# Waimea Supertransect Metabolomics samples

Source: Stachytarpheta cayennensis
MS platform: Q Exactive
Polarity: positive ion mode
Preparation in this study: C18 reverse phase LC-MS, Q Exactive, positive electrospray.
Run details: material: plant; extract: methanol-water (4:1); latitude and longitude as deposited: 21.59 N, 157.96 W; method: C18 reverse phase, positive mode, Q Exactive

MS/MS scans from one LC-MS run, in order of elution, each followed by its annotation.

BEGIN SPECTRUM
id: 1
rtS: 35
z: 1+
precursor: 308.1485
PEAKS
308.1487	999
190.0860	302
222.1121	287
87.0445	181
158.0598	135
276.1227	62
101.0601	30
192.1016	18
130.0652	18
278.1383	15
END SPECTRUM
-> Ion formula C16H22NO5+; adduct and structure open. Confidence 0.99.
Annotated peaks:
- m/z 87.0445 C4H7O2+
- m/z 101.0601 C5H9O2+
- m/z 130.0652 C9H8N+
- m/z 158.0598 C10H8NO+
- m/z 190.0860 C11H12NO2+
- m/z 192.1016 C11H14NO2+
- m/z 222.1121 C12H16NO3+ (C4H6O2 lost)
- m/z 276.1227 C15H18NO4+ (CH4O lost)
- m/z 278.1383 C15H20NO4+ (CH2O lost)
- m/z 308.1487 C16H22NO5+ precursor

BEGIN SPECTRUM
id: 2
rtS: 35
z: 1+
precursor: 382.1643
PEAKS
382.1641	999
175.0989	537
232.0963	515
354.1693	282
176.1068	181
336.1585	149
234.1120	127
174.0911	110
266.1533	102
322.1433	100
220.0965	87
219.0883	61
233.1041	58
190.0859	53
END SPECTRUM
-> Ion formula C22H24NO5+; adduct and structure open. Confidence 0.99.
Annotated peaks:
- m/z 174.0911 C11H12NO+
- m/z 175.0989 C11H13NO+•
- m/z 176.1068 C11H14NO+
- m/z 190.0859 C11H12NO2+
- m/z 220.0965 C12H14NO3+
- m/z 232.0963 C13H14NO3+
- m/z 233.1041 C13H15NO3+•
- m/z 234.1120 C13H16NO3+
- m/z 322.1433 C20H20NO3+ (C2H4O2 lost)
- m/z 354.1693 C21H24NO4+ (CO lost)
- m/z 382.1641 C22H24NO5+ precursor

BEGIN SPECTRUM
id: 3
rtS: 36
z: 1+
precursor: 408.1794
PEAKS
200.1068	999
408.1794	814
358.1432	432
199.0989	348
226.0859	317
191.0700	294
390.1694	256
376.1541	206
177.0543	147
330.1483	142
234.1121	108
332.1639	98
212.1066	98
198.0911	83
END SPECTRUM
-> Ion formula C24H26NO5+; adduct and structure open. Confidence 0.99.
Annotated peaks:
- m/z 177.0543 C10H9O3+
- m/z 191.0700 C11H11O3+
- m/z 198.0911 C13H12NO+
- m/z 199.0989 C13H13NO+•
- m/z 200.1068 C13H14NO+
- m/z 212.1066 C14H14NO+
- m/z 226.0859 C14H12NO2+
- m/z 234.1121 C13H16NO3+
- m/z 330.1483 C22H20NO2+ (C2H6O3 lost)
- m/z 332.1639 C22H22NO2+ (C2H4O3 lost)
- m/z 358.1432 C23H20NO3+ (CH6O2 lost)
- m/z 376.1541 C23H22NO4+ (CH4O lost)
- m/z 390.1694 C24H24NO4+ (H2O lost)
- m/z 408.1794 C24H26NO5+ precursor

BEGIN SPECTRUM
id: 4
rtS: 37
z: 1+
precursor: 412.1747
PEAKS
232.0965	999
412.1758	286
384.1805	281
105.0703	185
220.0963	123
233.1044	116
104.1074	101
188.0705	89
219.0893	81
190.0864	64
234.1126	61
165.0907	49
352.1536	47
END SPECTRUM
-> Best ion formula, uncertain: C23H26NO6+. Confidence 0.66.
Annotated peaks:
- m/z 104.1074 C5H14NO+
- m/z 105.0703 C8H9+
- m/z 165.0907 C10H13O2+
- m/z 188.0705 C11H10NO2+
- m/z 190.0864 C11H12NO2+
- m/z 220.0963 C12H14NO3+
- m/z 232.0965 C13H14NO3+
- m/z 233.1044 C13H15NO3+•
- m/z 234.1126 C13H16NO3+
- m/z 352.1536 C21H22NO4+ (C2H4O2 lost)
- m/z 384.1805 C22H26NO5+ (CO lost)
- m/z 412.1758 C23H26NO6+ precursor

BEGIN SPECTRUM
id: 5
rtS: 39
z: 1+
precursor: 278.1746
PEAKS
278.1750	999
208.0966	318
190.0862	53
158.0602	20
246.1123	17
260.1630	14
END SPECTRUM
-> Ion formula C16H24NO3+; adduct and structure open. Confidence 0.98.
Annotated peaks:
- m/z 190.0862 C11H12NO2+ (C5H12O lost)
- m/z 208.0966 C11H14NO3+ (C5H10 lost)
- m/z 278.1750 C16H24NO3+ precursor
